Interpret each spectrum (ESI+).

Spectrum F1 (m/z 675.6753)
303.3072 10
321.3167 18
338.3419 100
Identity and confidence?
The ion is C44H87N2O2+. Estimated probability 0.98. Observed at 585 s.
Peak assignments: 338.3419: C22H44NO+; 321.3167: C22H41O+; 303.3072: C22H39+

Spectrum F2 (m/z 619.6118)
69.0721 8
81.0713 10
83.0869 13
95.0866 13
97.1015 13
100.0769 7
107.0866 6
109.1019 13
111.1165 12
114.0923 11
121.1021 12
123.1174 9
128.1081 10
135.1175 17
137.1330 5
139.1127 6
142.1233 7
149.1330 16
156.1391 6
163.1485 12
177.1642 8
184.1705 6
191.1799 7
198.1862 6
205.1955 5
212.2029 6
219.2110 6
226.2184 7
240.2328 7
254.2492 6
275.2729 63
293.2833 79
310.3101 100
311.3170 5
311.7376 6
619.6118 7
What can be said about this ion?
The ion is C40H79N2O2+. Estimated probability 0.93. Observed at 565 s.
Peak assignments: 619.6118: C40H79N2O2+ precursor; 310.3101: C20H40NO+; 293.2833: C20H37O+; 275.2729: C20H35+; 254.2492: C16H32NO+; 240.2328: C15H30NO+; 226.2184: C14H28NO+; 219.2110: C16H27+; 212.2029: C13H26NO+; 205.1955: C15H25+; 198.1862: C12H24NO+; 191.1799: C14H23+; 184.1705: C11H22NO+; 177.1642: C13H21+; 163.1485: C12H19+; 156.1391: C9H18NO+; 149.1330: C11H17+; 142.1233: C8H16NO+; 139.1127: C9H15O+; 137.1330: C10H17+; 135.1175: C10H15+; 128.1081: C7H14NO+; 123.1174: C9H15+; 121.1021: C9H13+; 114.0923: C6H12NO+; 111.1165: C8H15+; 109.1019: C8H13+; 107.0866: C8H11+; 100.0769: C5H10NO+; 97.1015: C7H13+; 95.0866: C7H11+; 83.0869: C6H11+; 81.0713: C6H9+

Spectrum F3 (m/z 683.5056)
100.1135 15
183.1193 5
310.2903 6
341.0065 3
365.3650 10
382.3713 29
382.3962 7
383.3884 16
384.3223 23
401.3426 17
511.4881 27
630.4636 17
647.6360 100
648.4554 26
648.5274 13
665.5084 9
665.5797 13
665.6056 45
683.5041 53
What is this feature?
Not annotated. Observed at 546 s.

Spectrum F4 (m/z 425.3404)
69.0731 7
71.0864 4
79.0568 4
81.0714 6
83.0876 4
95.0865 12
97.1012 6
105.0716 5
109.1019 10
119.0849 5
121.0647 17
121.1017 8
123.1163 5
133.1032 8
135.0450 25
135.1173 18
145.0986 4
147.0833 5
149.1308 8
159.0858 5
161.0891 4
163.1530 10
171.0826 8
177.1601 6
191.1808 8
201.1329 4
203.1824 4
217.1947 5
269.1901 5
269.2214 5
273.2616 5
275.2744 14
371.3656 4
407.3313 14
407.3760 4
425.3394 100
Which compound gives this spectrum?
The ion is C29H45O2+. Estimated probability 0.99. Observed at 576 s.
Peak assignments: 425.3394: C29H45O2+ precursor; 407.3313: C29H43O+; 275.2744: C20H35+; 269.1901: C19H25O+; 217.1947: C16H25+; 191.1808: C14H23+; 135.1173: C10H15+; 135.0450: C8H7O2+; 123.1163: C9H15+; 121.1017: C9H13+; 121.0647: C8H9O+; 119.0849: C9H11+; 109.1019: C8H13+; 97.1012: C7H13+; 95.0865: C7H11+; 71.0864: C5H11+

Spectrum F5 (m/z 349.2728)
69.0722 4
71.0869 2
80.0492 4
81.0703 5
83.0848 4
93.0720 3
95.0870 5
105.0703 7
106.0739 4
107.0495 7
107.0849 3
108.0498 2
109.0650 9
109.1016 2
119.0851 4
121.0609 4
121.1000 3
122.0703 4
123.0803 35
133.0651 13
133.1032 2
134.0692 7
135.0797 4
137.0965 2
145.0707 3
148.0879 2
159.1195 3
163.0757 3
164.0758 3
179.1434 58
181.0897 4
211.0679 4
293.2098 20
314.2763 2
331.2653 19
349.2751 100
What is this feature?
Tentative composition C22H37O3+. Estimated probability 0.77. Observed at 545 s.
Peak assignments: 349.2751: C22H37O3+ precursor; 331.2653: C22H35O2+; 293.2098: C18H29O3+; 179.1434: C12H19O+; 163.0757: C10H11O2+; 137.0965: C9H13O+; 135.0797: C9H11O+; 133.0651: C9H9O+; 123.0803: C8H11O+; 119.0851: C9H11+; 109.1016: C8H13+; 109.0650: C7H9O+; 107.0849: C8H11+; 107.0495: C7H7O+; 105.0703: C8H9+; 95.0870: C7H11+; 83.0848: C6H11+; 81.0703: C6H9+; 71.0869: C5H11+

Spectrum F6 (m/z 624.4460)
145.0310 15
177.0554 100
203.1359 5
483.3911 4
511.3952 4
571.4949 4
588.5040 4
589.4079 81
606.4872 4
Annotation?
The ion is C35H62NO8+. This ion alone may not settle the call. Estimated probability 0.91. Observed at 551 s.
Peak assignments: 589.4079: C35H57O7+; 177.0554: C10H9O3+

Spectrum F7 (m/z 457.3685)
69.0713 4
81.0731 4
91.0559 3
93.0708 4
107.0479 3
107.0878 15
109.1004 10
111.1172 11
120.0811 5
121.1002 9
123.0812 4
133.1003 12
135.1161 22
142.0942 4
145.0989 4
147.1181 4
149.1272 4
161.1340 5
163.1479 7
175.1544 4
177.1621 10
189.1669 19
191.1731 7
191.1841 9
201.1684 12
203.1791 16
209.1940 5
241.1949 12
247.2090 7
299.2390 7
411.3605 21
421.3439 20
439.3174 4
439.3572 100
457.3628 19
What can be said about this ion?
The ion is C30H49O3+. Class: Prenol lipids. Estimated probability 1.00. Observed at 555 s.
Peak assignments: 439.3572: C30H47O2+; 411.3605: C29H47O+; 299.2390: C21H31O+; 241.1949: C18H25+; 203.1791: C15H23+; 163.1479: C12H19+; 161.1340: C12H17+; 135.1161: C10H15+; 133.1003: C10H13+; 121.1002: C9H13+; 111.1172: C8H15+; 109.1004: C8H13+; 93.0708: C7H9+; 69.0713: C5H9+

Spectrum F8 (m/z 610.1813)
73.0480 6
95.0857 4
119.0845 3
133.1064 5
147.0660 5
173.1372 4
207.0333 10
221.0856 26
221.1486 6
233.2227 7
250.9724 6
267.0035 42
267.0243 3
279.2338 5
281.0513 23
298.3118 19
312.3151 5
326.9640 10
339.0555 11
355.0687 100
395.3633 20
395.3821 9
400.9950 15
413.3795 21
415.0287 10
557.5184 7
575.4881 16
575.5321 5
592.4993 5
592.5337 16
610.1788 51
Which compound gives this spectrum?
No confident match or formula. Observed at 581 s.

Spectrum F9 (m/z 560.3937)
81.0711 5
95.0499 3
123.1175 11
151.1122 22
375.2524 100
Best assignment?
[M+NH4]+ of TG 30:6, C33H50O6 (rule-based lipid annotation). Observed at 577 s.
Peak assignments: 375.2524: C23H35O4+; 151.1122: C10H15O+; 123.1175: C9H15+; 81.0711: C6H9+

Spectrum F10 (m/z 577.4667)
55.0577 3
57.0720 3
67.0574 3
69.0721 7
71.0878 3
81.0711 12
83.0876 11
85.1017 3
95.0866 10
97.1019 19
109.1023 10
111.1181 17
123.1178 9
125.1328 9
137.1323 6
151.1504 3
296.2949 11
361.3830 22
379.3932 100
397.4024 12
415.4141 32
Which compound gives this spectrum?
C32H64O8, [M+H]+: CC(O)CCCCCCCCCCCCCCCCCCCCCC(O)CCOC1OC(CO)C(O)C(O)C1O or an isomer (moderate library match). The spectrum does not place double bonds or branches. (Lipids and lipid-like molecules / Fatty Acyls). Observed at 532 s.
Peak assignments: 379.3932: C26H51O+; 137.1323: C10H17+; 125.1328: C9H17+; 123.1178: C9H15+; 111.1181: C8H15+; 109.1023: C8H13+; 97.1019: C7H13+; 95.0866: C7H11+

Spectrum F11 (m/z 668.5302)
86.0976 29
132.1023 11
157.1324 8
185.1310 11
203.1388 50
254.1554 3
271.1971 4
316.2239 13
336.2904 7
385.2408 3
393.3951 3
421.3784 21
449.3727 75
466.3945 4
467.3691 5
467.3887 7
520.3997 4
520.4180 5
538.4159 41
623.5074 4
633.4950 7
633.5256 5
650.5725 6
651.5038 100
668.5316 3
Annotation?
Ion C36H70N5O6+, likely [M+NH4]+ of C36H66N4O6; structure open. Class: Peptidomimetics. Estimated probability 0.90. Observed at 579 s.
Peak assignments: 668.5316: C36H70N5O6+ precursor; 651.5038: C36H67N4O6+; 633.4950: C36H65N4O5+; 520.3997: C31H54NO5+; 467.3887: C27H51N2O4+; 466.3945: C22H52N5O5+; 336.2904: C21H38NO2+; 316.2239: C15H30N3O4+; 203.1388: C9H19N2O3+; 132.1023: C6H14NO2+; 86.0976: C5H12N+

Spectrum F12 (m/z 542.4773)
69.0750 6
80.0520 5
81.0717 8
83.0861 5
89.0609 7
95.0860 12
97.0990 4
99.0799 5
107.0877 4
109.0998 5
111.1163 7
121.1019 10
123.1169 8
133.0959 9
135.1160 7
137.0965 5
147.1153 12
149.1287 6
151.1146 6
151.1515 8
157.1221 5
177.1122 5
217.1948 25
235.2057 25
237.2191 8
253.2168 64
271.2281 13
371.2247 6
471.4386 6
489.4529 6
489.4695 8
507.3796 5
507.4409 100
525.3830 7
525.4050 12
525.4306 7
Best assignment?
Ion C32H64NO5+, likely [M+NH4]+ of C32H60O5; structure open. Estimated probability 0.95. Observed at 583 s.
Peak assignments: 507.4409: C32H59O4+; 489.4529: C29H61O5+; 471.4386: C29H59O4+; 271.2281: C16H31O3+; 253.2168: C16H29O2+; 235.2057: C16H27O+; 217.1948: C16H25+; 157.1221: C9H17O2+; 137.0965: C9H13O+; 135.1160: C10H15+; 123.1169: C9H15+; 121.1019: C9H13+; 111.1163: C8H15+; 99.0799: C6H11O+; 95.0860: C7H11+; 83.0861: C6H11+

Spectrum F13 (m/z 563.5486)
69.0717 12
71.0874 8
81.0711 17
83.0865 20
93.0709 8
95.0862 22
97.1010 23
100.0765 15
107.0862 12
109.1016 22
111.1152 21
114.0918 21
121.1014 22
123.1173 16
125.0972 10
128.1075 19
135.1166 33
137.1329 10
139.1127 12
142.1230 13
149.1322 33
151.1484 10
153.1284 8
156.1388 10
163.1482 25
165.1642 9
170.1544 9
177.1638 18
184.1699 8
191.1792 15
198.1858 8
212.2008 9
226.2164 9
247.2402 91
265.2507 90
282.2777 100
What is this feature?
The ion is C36H71N2O2+. Class: Fatty Acyls. Estimated probability 1.00. Observed at 528 s.
Peak assignments: 282.2777: C18H36NO+; 247.2402: C13H31N2O2+; 226.2164: C14H28NO+; 212.2008: C13H26NO+; 198.1858: C12H24NO+; 191.1792: C14H23+; 184.1699: C11H22NO+; 177.1638: C13H21+; 170.1544: C10H20NO+; 165.1642: C12H21+; 163.1482: C12H19+; 156.1388: C9H18NO+; 153.1284: C10H17O+; 151.1484: C11H19+; 149.1322: C11H17+; 142.1230: C8H16NO+; 139.1127: C9H15O+; 137.1329: C10H17+; 135.1166: C10H15+; 128.1075: C7H14NO+; 125.0972: C8H13O+; 123.1173: C9H15+; 121.1014: C9H13+; 114.0918: C6H12NO+; 109.1016: C8H13+; 107.0862: C8H11+; 100.0765: C5H10NO+; 97.1010: C7H13+; 95.0862: C7H11+; 93.0709: C7H9+; 83.0865: C6H11+; 81.0711: C6H9+

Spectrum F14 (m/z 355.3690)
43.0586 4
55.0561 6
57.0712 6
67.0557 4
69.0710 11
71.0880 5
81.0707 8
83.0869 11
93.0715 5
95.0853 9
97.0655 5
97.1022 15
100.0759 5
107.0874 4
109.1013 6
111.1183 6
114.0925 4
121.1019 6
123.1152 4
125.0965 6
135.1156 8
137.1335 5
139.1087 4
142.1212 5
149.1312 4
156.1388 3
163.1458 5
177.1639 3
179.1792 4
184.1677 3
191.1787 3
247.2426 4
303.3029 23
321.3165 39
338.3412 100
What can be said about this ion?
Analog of FA 22:1 amide; mass difference +17.0265, +H3N. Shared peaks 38, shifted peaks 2. That gives C22H47N2O+. Reads as ammonia added, most simply the ammonium adduct of the same compound. The link is tentative. Observed at 586 s.
Peak assignments: 338.3412: C22H44NO+; 191.1787: C14H23+; 177.1639: C13H21+; 156.1388: C9H18NO+; 137.1335: C10H17+; 125.0965: C8H13O+; 121.1019: C9H13+; 114.0925: C6H12NO+; 111.1183: C8H15+; 109.1013: C8H13+; 100.0759: C5H10NO+; 97.1022: C7H13+; 97.0655: C6H9O+; 95.0853: C7H11+; 83.0869: C6H11+; 81.0707: C6H9+; 69.0710: C5H9+; 57.0712: C4H9+

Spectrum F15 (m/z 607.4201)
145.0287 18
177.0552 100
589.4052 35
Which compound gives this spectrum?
Ion C35H59O8+, likely [M+H]+ of C35H58O8; structure open. Class: Cinnamic acids and derivatives. Estimated probability 1.00. Observed at 550 s.
Peak assignments: 177.0552: C10H9O3+; 145.0287: C9H5O2+
Structure candidates for C35H58O8 [M+H]+, most likely first: 0.13 COc1cc(C=CC(=O)OCC(O)COC(=O)CCCCCCCCCCCCCCCCCCCCCO)ccc1O (in silico); 0.09 COc1cc(C=CC(=O)OCCCCCCCCCCCCCCCCCCCCCC(=O)OCC(O)CO)ccc1O (in silico); 0.78 other

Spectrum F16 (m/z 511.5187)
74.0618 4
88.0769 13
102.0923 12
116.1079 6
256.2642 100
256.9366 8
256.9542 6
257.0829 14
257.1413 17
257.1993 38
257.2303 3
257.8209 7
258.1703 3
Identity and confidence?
The ion is C32H67N2O2+. Class: Fatty Acyls. Estimated probability 1.00. Observed at 524 s.
Peak assignments: 256.2642: C16H34NO+; 116.1079: C6H14NO+; 102.0923: C5H12NO+; 88.0769: C4H10NO+

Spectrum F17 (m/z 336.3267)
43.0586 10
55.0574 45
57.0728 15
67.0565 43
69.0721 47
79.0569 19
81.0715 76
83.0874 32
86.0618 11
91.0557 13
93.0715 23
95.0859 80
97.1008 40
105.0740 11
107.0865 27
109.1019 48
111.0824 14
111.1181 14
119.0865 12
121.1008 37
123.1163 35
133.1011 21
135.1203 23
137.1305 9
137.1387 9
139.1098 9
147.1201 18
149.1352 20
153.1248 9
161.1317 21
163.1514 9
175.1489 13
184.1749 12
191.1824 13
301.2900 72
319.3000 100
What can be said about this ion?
The ion is C22H42NO+. Estimated probability 1.00. Observed at 564 s.
Peak assignments: 319.3000: C22H39O+; 301.2900: C22H37+; 175.1489: C13H19+; 161.1317: C12H17+; 133.1011: C10H13+; 123.1163: C9H15+; 121.1008: C9H13+; 119.0865: C9H11+; 111.1181: C8H15+; 109.1019: C8H13+; 107.0865: C8H11+; 97.1008: C7H13+; 95.0859: C7H11+; 91.0557: C7H7+

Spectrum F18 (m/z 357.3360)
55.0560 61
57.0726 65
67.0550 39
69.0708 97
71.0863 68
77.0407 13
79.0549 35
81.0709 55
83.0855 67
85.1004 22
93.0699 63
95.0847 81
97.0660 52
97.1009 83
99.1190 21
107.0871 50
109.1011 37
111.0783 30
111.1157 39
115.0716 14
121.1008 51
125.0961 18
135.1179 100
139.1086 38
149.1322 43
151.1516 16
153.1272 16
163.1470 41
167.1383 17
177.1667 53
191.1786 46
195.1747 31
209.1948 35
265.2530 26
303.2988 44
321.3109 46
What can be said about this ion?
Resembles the [M+H]+ spectrum of 16-hydroxypalmitic acid (O=C(O)CCCCCCCCCCCCCCCO, m/z 273.2424); the precursor differs by +C6H12. 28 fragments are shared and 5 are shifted. That gives C22H44O3 ([M+H]+). Probably C6H12 more (longer chain); the site is not known. Treat the relationship as a lead only. Observed at 541 s.
Peak assignments: 195.1747: C13H23O+; 191.1786: C14H23+; 153.1272: C10H17O+; 149.1322: C11H17+; 135.1179: C10H15+; 125.0961: C8H13O+; 121.1008: C9H13+; 109.1011: C8H13+; 107.0871: C8H11+; 97.1009: C7H13+; 97.0660: C6H9O+; 95.0847: C7H11+; 93.0699: C7H9+; 85.1004: C6H13+; 83.0855: C6H11+; 81.0709: C6H9+; 79.0549: C6H7+; 71.0863: C5H11+; 69.0708: C5H9+; 67.0550: C5H7+

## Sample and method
Source given for the study: unidentified soil organisms
Mass spectrometer: TripleTOF 5600
Method: positive mode, TripleTOF 5600
Material: soil
Study: Nitrogen deposition soil samples
Keywords: untargeted soil metabolomics
Accession: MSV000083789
